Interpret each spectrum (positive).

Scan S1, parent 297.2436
strong (>30%): 243.211 [C18H27+ loss of 3 H2O] 261.222 [C18H29O+ loss of 2 H2O]
medium (5-30%): 109.102 [C8H13+ loss of C10H20O3] 147.117 [C11H15+ loss of C7H18O3] 149.133 [C11H17+ loss of C7H16O3] 161.133 [C12H17+ loss of C6H16O3] 163.149 [C12H19+ loss of C6H14O3] 165.128 [C11H17O+ loss of C7H16O2] 173.134 181.159 [C12H21O+ loss of C6H12O2] 202.188 203.060 209.155 [C13H21O2+ loss of C5H12O] 233.227 [C17H29+ loss of CH2O2 + H2O] 257.001 257.024 257.063 284.067
ID: The ion is C18H33O3+. It comes off at 1150 s.

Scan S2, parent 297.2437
strong (>30%): 243.212 [C18H27+ loss of 3 H2O] 261.222 [C18H29O+ loss of 2 H2O]
medium (5-30%): 109.102 [C8H13+ loss of C10H20O3] 121.102 [C9H13+ loss of C9H20O3] 147.117 [C11H15+ loss of C7H18O3] 149.133 [C11H17+ loss of C7H16O3] 161.133 [C12H17+ loss of C6H16O3] 163.149 [C12H19+ loss of C6H14O3] 165.128 [C11H17O+ loss of C7H16O2] 173.133 179.144 [C12H19O+ loss of C6H14O2] 187.149 209.155 [C13H21O2+ loss of C5H12O] 223.170 [C14H23O2+ loss of C4H10O] 233.227 [C17H29+ loss of CH2O2 + H2O] 284.067
weak (<5%): 95.086 [C7H11+] 175.149
ID: The ion is C18H33O3+. It comes off at 1166 s.

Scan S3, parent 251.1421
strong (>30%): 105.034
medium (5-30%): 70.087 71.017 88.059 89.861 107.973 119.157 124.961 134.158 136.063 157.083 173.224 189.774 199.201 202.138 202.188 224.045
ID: No annotation. It comes off at 1187 s.

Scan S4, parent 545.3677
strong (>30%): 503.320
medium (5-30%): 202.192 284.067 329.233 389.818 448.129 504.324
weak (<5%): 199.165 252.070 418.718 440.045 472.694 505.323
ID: Unknown. It comes off at 1250 s.

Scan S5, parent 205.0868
strong (>30%): 149.024 [C8H5O3+ loss of C4H8]
medium (5-30%): 178.039 196.050 202.180
weak (<5%): 173.222
ID: The ion is C12H13O3+. It comes off at 1465 s.

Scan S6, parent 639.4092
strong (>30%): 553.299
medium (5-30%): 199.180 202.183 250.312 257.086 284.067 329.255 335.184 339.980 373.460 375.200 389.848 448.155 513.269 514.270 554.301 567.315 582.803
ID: Not annotated. It comes off at 1507 s.

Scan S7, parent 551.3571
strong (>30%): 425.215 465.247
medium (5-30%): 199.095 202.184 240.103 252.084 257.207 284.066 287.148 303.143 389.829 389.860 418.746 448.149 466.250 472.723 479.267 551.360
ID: Unknown. It comes off at 1524 s.

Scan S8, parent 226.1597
strong (>30%): 134.097 [C9H12N+ loss of C7H8] 170.097 [C12H12N+ loss of C4H8] 226.160 [C16H20N+ precursor]
medium (5-30%): 149.121
weak (<5%): 148.113 [C10H14N+ loss of C6H6]
ID: The ion is C16H20N+. Likely class: Benzene and substituted derivatives. It comes off at 1547 s.

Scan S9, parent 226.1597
strong (>30%): 134.097 [C9H12N+ loss of C7H8] 170.097 [C12H12N+ loss of C4H8] 226.160 [C16H20N+ precursor]
medium (5-30%): 149.121 171.101
ID: The ion is C16H20N+. Likely class: Benzene and substituted derivatives. It comes off at 1549 s.

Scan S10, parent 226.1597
strong (>30%): 134.097 [C9H12N+ loss of C7H8] 170.097 [C12H12N+ loss of C4H8] 226.160 [C16H20N+ precursor]
medium (5-30%): 149.120 171.101
weak (<5%): 135.101 202.185
ID: The ion is C16H20N+. Likely class: Benzene and substituted derivatives. It comes off at 1554 s.

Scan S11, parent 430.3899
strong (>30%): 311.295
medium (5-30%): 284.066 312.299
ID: No annotation. It comes off at 1586 s.

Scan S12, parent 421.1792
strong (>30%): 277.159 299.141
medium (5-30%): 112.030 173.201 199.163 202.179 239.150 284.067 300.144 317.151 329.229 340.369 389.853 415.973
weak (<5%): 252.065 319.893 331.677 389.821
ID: Not annotated. It comes off at 1698 s.

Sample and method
Organism listed for the study: Actinobacteria
Preparation in this study: Bacterial isolates cultured, extracted, and analysed by LC-MS on a Thermo Exactive mass spectrometer with Dionex UltiMate 3000 U-HPLC.
Dataset: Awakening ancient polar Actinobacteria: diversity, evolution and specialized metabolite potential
